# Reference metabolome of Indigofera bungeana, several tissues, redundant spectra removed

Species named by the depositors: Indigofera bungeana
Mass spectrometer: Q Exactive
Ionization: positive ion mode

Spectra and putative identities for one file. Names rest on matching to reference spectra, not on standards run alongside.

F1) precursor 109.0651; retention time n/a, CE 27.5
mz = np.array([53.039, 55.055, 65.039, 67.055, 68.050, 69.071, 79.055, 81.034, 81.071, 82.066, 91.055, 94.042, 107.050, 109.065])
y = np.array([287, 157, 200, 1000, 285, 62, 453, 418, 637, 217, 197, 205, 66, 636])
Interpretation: C7H9O+; most likely C7H8O as [M+H]+. No structure assigned. Confidence 0.96.
Peak formulas, by exact mass: m/z 109.065 precursor | m/z 94.042 C6H6O+• | m/z 91.055 C7H7+ (H2O lost) | m/z 81.071 C6H9+ (CO lost) | m/z 81.034 C5H5O+ (C2H4 lost) | m/z 79.055 C6H7+ (CH2O lost) | m/z 67.055 C5H7+ (C2H2O lost) | m/z 65.039 C5H5+ (C2H4O lost) | m/z 55.055 C4H7+ (C3H2O lost) | m/z 53.039 C4H5+ (C3H4O lost)

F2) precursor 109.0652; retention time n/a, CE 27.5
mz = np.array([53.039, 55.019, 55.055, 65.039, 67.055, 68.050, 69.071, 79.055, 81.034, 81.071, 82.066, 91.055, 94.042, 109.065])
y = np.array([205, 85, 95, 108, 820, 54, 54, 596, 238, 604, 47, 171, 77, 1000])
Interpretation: C7H9O+; most likely C7H8O as [M+H]+. No structure assigned. Confidence 0.97.
Peak formulas, by exact mass: m/z 109.065 precursor | m/z 91.055 C7H7+ (H2O lost) | m/z 81.071 C6H9+ (CO lost) | m/z 81.034 C5H5O+ (C2H4 lost) | m/z 79.055 C6H7+ (CH2O lost) | m/z 67.055 C5H7+ (C2H2O lost) | m/z 65.039 C5H5+ (C2H4O lost) | m/z 55.055 C4H7+ (C3H2O lost) | m/z 55.019 C3H3O+ (C4H6 lost) | m/z 53.039 C4H5+ (C3H4O lost)

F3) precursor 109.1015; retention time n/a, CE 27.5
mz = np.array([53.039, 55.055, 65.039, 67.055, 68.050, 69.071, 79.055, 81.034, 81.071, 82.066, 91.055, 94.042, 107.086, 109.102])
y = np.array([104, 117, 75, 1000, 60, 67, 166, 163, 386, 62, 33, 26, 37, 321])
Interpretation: The ion is C8H13+. Confidence 1.00.
Peak formulas, by exact mass: m/z 109.102 precursor | m/z 81.071 C6H9+ (C2H4 lost) | m/z 79.055 C6H7+ (C2H6 lost) | m/z 69.071 C5H9+ (C3H4 lost) | m/z 67.055 C5H7+ (C3H6 lost) | m/z 65.039 C5H5+ (C3H8 lost) | m/z 55.055 C4H7+ (C4H6 lost) | m/z 53.039 C4H5+ (C4H8 lost)

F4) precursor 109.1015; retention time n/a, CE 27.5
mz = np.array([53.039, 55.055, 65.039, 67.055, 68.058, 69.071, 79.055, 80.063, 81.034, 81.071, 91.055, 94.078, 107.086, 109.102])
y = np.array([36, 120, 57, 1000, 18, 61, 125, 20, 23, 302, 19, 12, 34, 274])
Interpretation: The ion is C8H13+. Confidence 1.00.
Peak formulas, by exact mass: m/z 109.102 precursor | m/z 81.071 C6H9+ (C2H4 lost) | m/z 79.055 C6H7+ (C2H6 lost) | m/z 69.071 C5H9+ (C3H4 lost) | m/z 67.055 C5H7+ (C3H6 lost) | m/z 65.039 C5H5+ (C3H8 lost) | m/z 55.055 C4H7+ (C4H6 lost)

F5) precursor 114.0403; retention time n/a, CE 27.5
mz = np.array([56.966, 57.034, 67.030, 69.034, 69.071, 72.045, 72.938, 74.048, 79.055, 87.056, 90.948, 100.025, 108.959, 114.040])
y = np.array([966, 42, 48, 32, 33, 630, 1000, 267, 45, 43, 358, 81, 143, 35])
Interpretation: No annotation.

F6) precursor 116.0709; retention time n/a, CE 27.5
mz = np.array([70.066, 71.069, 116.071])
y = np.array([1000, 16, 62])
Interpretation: Best structure, with high confidence: Proline, O=C(O)C1CCCN1 (C5H9NO2, [M+H]+). Class: Carboxylic acids and derivatives. Confidence 0.92.
Structure candidates for C5H9NO2 [M+H]+, most likely first: Proline, O=C(O)C1CCCN1 0.92 | none of these 0.08
Peak formulas, by exact mass: m/z 116.071 precursor | m/z 70.066 C4H8N+ pyrrolinium (proline/pyrrolidine immonium)

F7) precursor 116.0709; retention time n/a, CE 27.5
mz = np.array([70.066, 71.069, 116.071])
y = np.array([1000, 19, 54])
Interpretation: Best structure, with high confidence: Proline, O=C(O)C1CCCN1 (C5H9NO2, [M+H]+). Class: Carboxylic acids and derivatives. Confidence 0.92.
Structure candidates for C5H9NO2 [M+H]+, most likely first: Proline, O=C(O)C1CCCN1 0.92 | none of these 0.08
Peak formulas, by exact mass: m/z 116.071 precursor | m/z 70.066 C4H8N+ pyrrolinium (proline/pyrrolidine immonium)

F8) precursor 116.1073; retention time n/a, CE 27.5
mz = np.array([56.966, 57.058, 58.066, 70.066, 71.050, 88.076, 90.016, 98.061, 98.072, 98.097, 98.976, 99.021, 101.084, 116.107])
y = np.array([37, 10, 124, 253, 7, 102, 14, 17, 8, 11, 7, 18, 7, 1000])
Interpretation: The ion is C6H14NO+. Confidence 1.00.
Peak formulas, by exact mass: m/z 116.107 precursor | m/z 98.097 C6H12N+ (H2O lost) | m/z 88.076 C4H10NO+ (C2H4 lost) | m/z 70.066 C4H8N+ (C2H6O lost) | m/z 58.066 C3H8N+ (C3H6O lost)

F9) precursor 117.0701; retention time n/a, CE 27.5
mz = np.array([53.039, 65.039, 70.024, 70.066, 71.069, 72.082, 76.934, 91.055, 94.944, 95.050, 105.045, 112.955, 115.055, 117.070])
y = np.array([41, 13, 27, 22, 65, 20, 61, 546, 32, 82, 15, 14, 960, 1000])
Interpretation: No annotation.

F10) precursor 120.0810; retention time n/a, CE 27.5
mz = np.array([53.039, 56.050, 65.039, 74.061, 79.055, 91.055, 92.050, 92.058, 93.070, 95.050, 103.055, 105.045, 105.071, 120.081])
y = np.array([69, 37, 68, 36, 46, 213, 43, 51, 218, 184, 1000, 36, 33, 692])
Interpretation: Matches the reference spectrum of Phenylethanolamine. Formula C8H11NO, ion [M+H-H2O]+, structure NCC(O)c1ccccc1. (Organic nitrogen compounds > Organonitrogen compounds).
Peak formulas, by exact mass: m/z 120.081 precursor | m/z 103.055 C8H7+ (NH3 lost) | m/z 93.070 C7H9+ (HCN lost) | m/z 91.055 C7H7+ benzyl/tropylium | m/z 79.055 C6H7+ (C2H3N lost) | m/z 53.039 C4H5+ (C4H5N lost)

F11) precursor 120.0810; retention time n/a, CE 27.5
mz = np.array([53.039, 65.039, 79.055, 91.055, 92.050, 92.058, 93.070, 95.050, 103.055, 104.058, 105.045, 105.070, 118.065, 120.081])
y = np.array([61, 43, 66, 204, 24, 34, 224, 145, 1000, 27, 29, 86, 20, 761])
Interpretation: The ion is C8H10N+. Confidence 1.00.
Peak formulas, by exact mass: m/z 120.081 precursor | m/z 103.055 C8H7+ (NH3 lost) | m/z 93.070 C7H9+ (HCN lost) | m/z 91.055 C7H7+ (CH3N lost) | m/z 79.055 C6H7+ (C2H3N lost) | m/z 65.039 C5H5+ (C3H5N lost) | m/z 53.039 C4H5+ (C4H5N lost)

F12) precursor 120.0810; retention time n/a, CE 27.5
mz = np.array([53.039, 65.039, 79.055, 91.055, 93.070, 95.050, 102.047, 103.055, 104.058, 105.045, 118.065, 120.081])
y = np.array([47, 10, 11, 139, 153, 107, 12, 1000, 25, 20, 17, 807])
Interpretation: The ion is C8H10N+. Confidence 1.00.
Peak formulas, by exact mass: m/z 120.081 precursor | m/z 103.055 C8H7+ (NH3 lost) | m/z 93.070 C7H9+ (HCN lost) | m/z 91.055 C7H7+ (CH3N lost) | m/z 53.039 C4H5+ (C4H5N lost)

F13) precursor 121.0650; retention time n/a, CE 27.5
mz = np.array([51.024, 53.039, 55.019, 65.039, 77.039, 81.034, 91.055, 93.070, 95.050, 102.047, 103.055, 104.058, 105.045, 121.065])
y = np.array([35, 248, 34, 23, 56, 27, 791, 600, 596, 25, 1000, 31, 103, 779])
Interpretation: The ion is C8H9O+. Confidence 1.00.
Peak formulas, by exact mass: m/z 121.065 precursor | m/z 103.055 C8H7+ (H2O lost) | m/z 95.050 C6H7O+ (C2H2 lost) | m/z 93.070 C7H9+ (CO lost) | m/z 91.055 C7H7+ (CH2O lost) | m/z 77.039 C6H5+ (C2H4O lost) | m/z 53.039 C4H5+ (C4H4O lost)

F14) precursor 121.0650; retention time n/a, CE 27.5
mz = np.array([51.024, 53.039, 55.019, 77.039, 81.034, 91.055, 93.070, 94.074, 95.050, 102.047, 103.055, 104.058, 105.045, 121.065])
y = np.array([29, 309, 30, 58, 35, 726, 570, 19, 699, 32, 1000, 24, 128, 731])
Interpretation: The ion is C8H9O+. Confidence 1.00.
Peak formulas, by exact mass: m/z 121.065 precursor | m/z 103.055 C8H7+ (H2O lost) | m/z 95.050 C6H7O+ (C2H2 lost) | m/z 93.070 C7H9+ (CO lost) | m/z 91.055 C7H7+ (CH2O lost) | m/z 77.039 C6H5+ (C2H4O lost) | m/z 53.039 C4H5+ (C4H4O lost)

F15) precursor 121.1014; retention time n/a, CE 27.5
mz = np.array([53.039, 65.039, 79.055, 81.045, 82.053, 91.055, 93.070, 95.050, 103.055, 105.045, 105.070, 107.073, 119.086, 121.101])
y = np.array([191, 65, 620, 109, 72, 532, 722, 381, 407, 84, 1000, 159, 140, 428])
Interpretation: The ion is C9H13+. Confidence 0.96.
Peak formulas, by exact mass: m/z 121.101 precursor | m/z 105.070 C8H9+ (CH4 lost) | m/z 93.070 C7H9+ (C2H4 lost) | m/z 91.055 C7H7+ (C2H6 lost) | m/z 79.055 C6H7+ (C3H6 lost) | m/z 65.039 C5H5+ (C4H8 lost) | m/z 53.039 C4H5+ (C5H8 lost)

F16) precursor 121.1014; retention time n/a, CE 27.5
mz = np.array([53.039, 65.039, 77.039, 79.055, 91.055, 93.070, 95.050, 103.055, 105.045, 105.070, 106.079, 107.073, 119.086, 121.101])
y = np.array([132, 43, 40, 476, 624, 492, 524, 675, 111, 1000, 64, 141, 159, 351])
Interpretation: The ion is C9H13+. Confidence 0.99.
Peak formulas, by exact mass: m/z 121.101 precursor | m/z 105.070 C8H9+ (CH4 lost) | m/z 93.070 C7H9+ (C2H4 lost) | m/z 91.055 C7H7+ (C2H6 lost) | m/z 79.055 C6H7+ (C3H6 lost) | m/z 77.039 C6H5+ (C3H8 lost) | m/z 65.039 C5H5+ (C4H8 lost) | m/z 53.039 C4H5+ (C5H8 lost)

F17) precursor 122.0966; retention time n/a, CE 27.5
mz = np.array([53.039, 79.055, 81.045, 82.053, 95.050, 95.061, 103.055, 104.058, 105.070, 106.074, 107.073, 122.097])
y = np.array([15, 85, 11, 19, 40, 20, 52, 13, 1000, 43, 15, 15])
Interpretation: The ion is C8H12N+. Class: Benzene and substituted derivatives. Confidence 1.00.
Peak formulas, by exact mass: m/z 122.097 precursor | m/z 105.070 C8H9+ (NH3 lost) | m/z 79.055 C6H7+ (C2H5N lost)

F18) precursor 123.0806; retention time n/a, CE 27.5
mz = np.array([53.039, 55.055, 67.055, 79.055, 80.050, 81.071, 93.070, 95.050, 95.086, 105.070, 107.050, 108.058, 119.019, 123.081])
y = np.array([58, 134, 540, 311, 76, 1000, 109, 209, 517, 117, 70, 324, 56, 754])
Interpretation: C8H11O+; most likely C8H10O as [M+H]+. No structure assigned. Class: Phenols. Confidence 0.94.
Structure candidates for C8H10O [M+H]+, most likely first: 3,4-Xylenol, Cc1ccc(O)cc1C 0.06 | 2-Methylbenzyl alcohol, Cc1ccccc1CO 0.04 | 2,4-dimethylphenol, Cc1ccc(O)c(C)c1 0.04 | 4-Ethylphenol, CCc1ccc(O)cc1 0.04 | 2,6-Xylenol, Cc1cccc(C)c1O 0.04 | none of these 0.78
Peak formulas, by exact mass: m/z 123.081 precursor | m/z 108.058 C7H8O+• | m/z 107.050 C7H7O+ (CH4 lost) | m/z 105.070 C8H9+ (H2O lost) | m/z 95.086 C7H11+ (CO lost) | m/z 95.050 C6H7O+ (C2H4 lost) | m/z 93.070 C7H9+ (CH2O lost) | m/z 81.071 C6H9+ (C2H2O lost) | m/z 79.055 C6H7+ (C2H4O lost) | m/z 67.055 C5H7+ (C3H4O lost) | m/z 55.055 C4H7+ (C4H4O lost) | m/z 53.039 C4H5+ (C4H6O lost)

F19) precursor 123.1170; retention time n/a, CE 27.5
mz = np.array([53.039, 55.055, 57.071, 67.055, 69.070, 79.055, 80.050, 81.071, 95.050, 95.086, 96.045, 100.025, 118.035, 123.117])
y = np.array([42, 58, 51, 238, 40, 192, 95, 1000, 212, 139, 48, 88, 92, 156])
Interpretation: The ion is C9H15+. Confidence 1.00.
Peak formulas, by exact mass: m/z 123.117 precursor | m/z 95.086 C7H11+ (C2H4 lost) | m/z 81.071 C6H9+ (C3H6 lost) | m/z 79.055 C6H7+ (C3H8 lost) | m/z 69.070 C5H9+ (C4H6 lost) | m/z 67.055 C5H7+ (C4H8 lost) | m/z 57.071 C4H9+ (C5H6 lost) | m/z 55.055 C4H7+ (C5H8 lost) | m/z 53.039 C4H5+ (C5H10 lost)

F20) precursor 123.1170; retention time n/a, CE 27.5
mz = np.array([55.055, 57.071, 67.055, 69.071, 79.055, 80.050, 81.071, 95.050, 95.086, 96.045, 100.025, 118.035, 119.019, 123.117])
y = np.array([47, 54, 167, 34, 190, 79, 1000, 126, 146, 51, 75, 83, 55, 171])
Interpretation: The ion is C9H15+. Confidence 1.00.
Peak formulas, by exact mass: m/z 123.117 precursor | m/z 95.086 C7H11+ (C2H4 lost) | m/z 81.071 C6H9+ (C3H6 lost) | m/z 79.055 C6H7+ (C3H8 lost) | m/z 67.055 C5H7+ (C4H8 lost) | m/z 57.071 C4H9+ (C5H6 lost) | m/z 55.055 C4H7+ (C5H8 lost)

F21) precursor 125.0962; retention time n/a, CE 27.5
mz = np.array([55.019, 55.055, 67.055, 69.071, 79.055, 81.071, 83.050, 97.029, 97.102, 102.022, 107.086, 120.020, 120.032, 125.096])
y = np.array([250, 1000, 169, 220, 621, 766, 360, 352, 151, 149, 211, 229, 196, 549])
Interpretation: The ion is C8H13O+. Confidence 0.99.
Peak formulas, by exact mass: m/z 125.096 precursor | m/z 107.086 C8H11+ (H2O lost) | m/z 97.102 C7H13+ (CO lost) | m/z 83.050 C5H7O+ (C3H6 lost) | m/z 81.071 C6H9+ (C2H4O lost) | m/z 79.055 C6H7+ (C2H6O lost) | m/z 69.071 C5H9+ (C3H4O lost) | m/z 67.055 C5H7+ (C3H6O lost) | m/z 55.055 C4H7+ (C4H6O lost) | m/z 55.019 C3H3O+ (C5H10 lost)

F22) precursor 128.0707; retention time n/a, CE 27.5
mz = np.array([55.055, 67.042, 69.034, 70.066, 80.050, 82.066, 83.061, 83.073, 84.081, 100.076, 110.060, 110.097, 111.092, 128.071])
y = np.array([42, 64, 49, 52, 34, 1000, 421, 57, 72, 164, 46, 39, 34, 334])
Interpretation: C6H10NO2+; most likely C6H9NO2 as [M+H]+. No structure assigned. Class: Carboxylic acids and derivatives. Confidence 0.91.
Peak formulas, by exact mass: m/z 128.071 precursor | m/z 110.060 C6H8NO+ (H2O lost) | m/z 100.076 C5H10NO+ (CO lost) | m/z 84.081 C5H10N+ (CO2 lost) | m/z 82.066 C5H8N+ (CH2O2 lost) | m/z 70.066 C4H8N+ (C2H2O2 lost) | m/z 69.034 C4H5O+ (C2H5NO lost) | m/z 55.055 C4H7+ (C2H3NO2 lost)

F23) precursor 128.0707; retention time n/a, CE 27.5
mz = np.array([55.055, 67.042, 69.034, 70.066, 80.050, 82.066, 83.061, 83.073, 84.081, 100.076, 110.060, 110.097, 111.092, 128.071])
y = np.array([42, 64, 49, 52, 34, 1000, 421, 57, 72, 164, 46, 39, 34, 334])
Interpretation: C6H10NO2+; most likely C6H9NO2 as [M+H]+. No structure assigned. Class: Carboxylic acids and derivatives. Confidence 0.91.
Peak formulas, by exact mass: m/z 128.071 precursor | m/z 110.060 C6H8NO+ (H2O lost) | m/z 100.076 C5H10NO+ (CO lost) | m/z 84.081 C5H10N+ (CO2 lost) | m/z 82.066 C5H8N+ (CH2O2 lost) | m/z 70.066 C4H8N+ (C2H2O2 lost) | m/z 69.034 C4H5O+ (C2H5NO lost) | m/z 55.055 C4H7+ (C2H3NO2 lost)

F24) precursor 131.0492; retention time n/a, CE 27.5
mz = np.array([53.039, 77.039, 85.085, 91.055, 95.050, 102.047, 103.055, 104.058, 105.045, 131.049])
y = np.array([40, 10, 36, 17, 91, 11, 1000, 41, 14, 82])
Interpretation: The ion is C9H7O+. Confidence 1.00.
Structure candidates for C9H8O2 [M+H-H2O]+, most likely first: Cinnamic acid, O=C(O)C=Cc1ccccc1 0.30 | none of these 0.70
Peak formulas, by exact mass: m/z 131.049 precursor | m/z 103.055 C8H7+ (CO lost)

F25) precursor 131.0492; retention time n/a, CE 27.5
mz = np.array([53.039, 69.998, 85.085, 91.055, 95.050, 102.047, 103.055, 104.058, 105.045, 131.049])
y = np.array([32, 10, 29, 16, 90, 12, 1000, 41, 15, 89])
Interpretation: The ion is C9H7O+. Confidence 1.00.
Peak formulas, by exact mass: m/z 131.049 precursor | m/z 103.055 C8H7+ (CO lost)

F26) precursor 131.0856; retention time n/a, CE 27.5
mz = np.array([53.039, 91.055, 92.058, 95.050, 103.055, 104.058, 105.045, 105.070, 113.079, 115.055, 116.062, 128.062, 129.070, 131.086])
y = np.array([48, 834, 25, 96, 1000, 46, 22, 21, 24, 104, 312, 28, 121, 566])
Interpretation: The ion is C10H11+. Class: Benzene and substituted derivatives. Confidence 1.00.
Peak formulas, by exact mass: m/z 131.086 precursor | m/z 116.062 C9H8+• | m/z 115.055 C9H7+ (CH4 lost) | m/z 103.055 C8H7+ (C2H4 lost) | m/z 91.055 C7H7+ (C3H4 lost) | m/z 53.039 C4H5+ (C6H6 lost)

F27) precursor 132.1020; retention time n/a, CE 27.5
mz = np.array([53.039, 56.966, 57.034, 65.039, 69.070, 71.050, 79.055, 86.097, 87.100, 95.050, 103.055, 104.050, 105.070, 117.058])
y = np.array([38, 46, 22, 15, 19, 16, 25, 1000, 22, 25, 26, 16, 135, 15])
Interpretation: C6H14NO2+; most likely C6H13NO2 as [M+H]+. No structure assigned. Class: Carboxylic acids and derivatives. Confidence 0.98.
Structure candidates for C6H13NO2 [M+H]+, most likely first: Leucine, CC(C)CC(N)C(=O)O 0.15 | Isoleucine, CCC(C)C(N)C(=O)O 0.04 | Norleucine, CCCCC(N)C(=O)O 0.04 | none of these 0.77
Peak formulas, by exact mass: m/z 86.097 C5H12N+ (CH2O2 lost)

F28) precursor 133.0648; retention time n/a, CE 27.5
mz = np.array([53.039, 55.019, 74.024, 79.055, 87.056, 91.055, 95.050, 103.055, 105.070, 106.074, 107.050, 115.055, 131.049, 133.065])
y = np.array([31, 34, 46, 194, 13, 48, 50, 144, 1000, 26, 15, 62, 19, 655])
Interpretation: The ion is C9H9O+. Confidence 1.00.
Peak formulas, by exact mass: m/z 133.065 precursor | m/z 115.055 C9H7+ (H2O lost) | m/z 105.070 C8H9+ (CO lost) | m/z 103.055 C8H7+ (CH2O lost) | m/z 95.050 C6H7O+ (C3H2 lost) | m/z 91.055 C7H7+ (C2H2O lost) | m/z 79.055 C6H7+ (C3H2O lost)

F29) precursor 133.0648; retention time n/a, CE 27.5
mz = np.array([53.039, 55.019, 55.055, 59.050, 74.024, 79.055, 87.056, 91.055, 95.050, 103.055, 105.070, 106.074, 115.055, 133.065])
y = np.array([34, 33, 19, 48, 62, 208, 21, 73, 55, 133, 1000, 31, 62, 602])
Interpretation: The ion is C9H9O+. Confidence 1.00.
Peak formulas, by exact mass: m/z 133.065 precursor | m/z 115.055 C9H7+ (H2O lost) | m/z 105.070 C8H9+ (CO lost) | m/z 103.055 C8H7+ (CH2O lost) | m/z 95.050 C6H7O+ (C3H2 lost) | m/z 91.055 C7H7+ (C2H2O lost) | m/z 79.055 C6H7+ (C3H2O lost)

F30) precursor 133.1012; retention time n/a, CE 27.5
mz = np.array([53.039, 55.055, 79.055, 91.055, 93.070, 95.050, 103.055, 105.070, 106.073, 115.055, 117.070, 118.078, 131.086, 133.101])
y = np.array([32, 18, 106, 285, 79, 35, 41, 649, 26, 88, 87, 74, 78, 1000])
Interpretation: The ion is C10H13+. Class: Benzene and substituted derivatives. Confidence 1.00.
Peak formulas, by exact mass: m/z 133.101 precursor | m/z 118.078 C9H10+• | m/z 117.070 C9H9+ (CH4 lost) | m/z 105.070 C8H9+ (C2H4 lost) | m/z 103.055 C8H7+ (C2H6 lost) | m/z 93.070 C7H9+ (C3H4 lost) | m/z 91.055 C7H7+ (C3H6 lost) | m/z 79.055 C6H7+ (C4H6 lost) | m/z 53.039 C4H5+ (C6H8 lost)

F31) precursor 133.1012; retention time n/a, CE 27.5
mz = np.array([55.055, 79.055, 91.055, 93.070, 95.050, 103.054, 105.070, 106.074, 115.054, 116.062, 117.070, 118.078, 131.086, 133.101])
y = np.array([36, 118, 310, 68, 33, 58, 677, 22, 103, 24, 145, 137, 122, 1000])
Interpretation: The ion is C10H13+. Class: Benzene and substituted derivatives. Confidence 1.00.
Peak formulas, by exact mass: m/z 133.101 precursor | m/z 118.078 C9H10+• | m/z 117.070 C9H9+ (CH4 lost) | m/z 105.070 C8H9+ (C2H4 lost) | m/z 103.054 C8H7+ (C2H6 lost) | m/z 93.070 C7H9+ (C3H4 lost) | m/z 91.055 C7H7+ (C3H6 lost) | m/z 79.055 C6H7+ (C4H6 lost) | m/z 55.055 C4H7+ (C6H6 lost)

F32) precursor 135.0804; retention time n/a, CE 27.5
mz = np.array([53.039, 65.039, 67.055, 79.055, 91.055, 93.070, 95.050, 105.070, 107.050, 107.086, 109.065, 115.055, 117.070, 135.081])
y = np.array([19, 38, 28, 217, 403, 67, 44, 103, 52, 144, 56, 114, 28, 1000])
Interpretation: The ion is C9H11O+. Confidence 1.00.
Peak formulas, by exact mass: m/z 135.081 precursor | m/z 117.070 C9H9+ (H2O lost) | m/z 109.065 C7H9O+ (C2H2 lost) | m/z 107.086 C8H11+ (CO lost) | m/z 107.050 C7H7O+ (C2H4 lost) | m/z 105.070 C8H9+ (CH2O lost) | m/z 95.050 C6H7O+ (C3H4 lost) | m/z 93.070 C7H9+ (C2H2O lost) | m/z 91.055 C7H7+ (C2H4O lost) | m/z 79.055 C6H7+ (C3H4O lost) | m/z 67.055 C5H7+ (C4H4O lost) | m/z 65.039 C5H5+ (C4H6O lost) | m/z 53.039 C4H5+ (C5H6O lost)

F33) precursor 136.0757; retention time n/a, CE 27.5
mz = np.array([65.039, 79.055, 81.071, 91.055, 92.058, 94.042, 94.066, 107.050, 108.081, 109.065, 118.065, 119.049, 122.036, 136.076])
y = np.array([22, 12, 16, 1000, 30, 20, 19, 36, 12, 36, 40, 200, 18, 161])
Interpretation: The ion is C8H10NO+. Class: Phenols. Confidence 1.00.
Peak formulas, by exact mass: m/z 136.076 precursor | m/z 119.049 C8H7O+ (NH3 lost) | m/z 118.065 C8H8N+ (H2O lost) | m/z 91.055 C7H7+ (CH3NO lost)
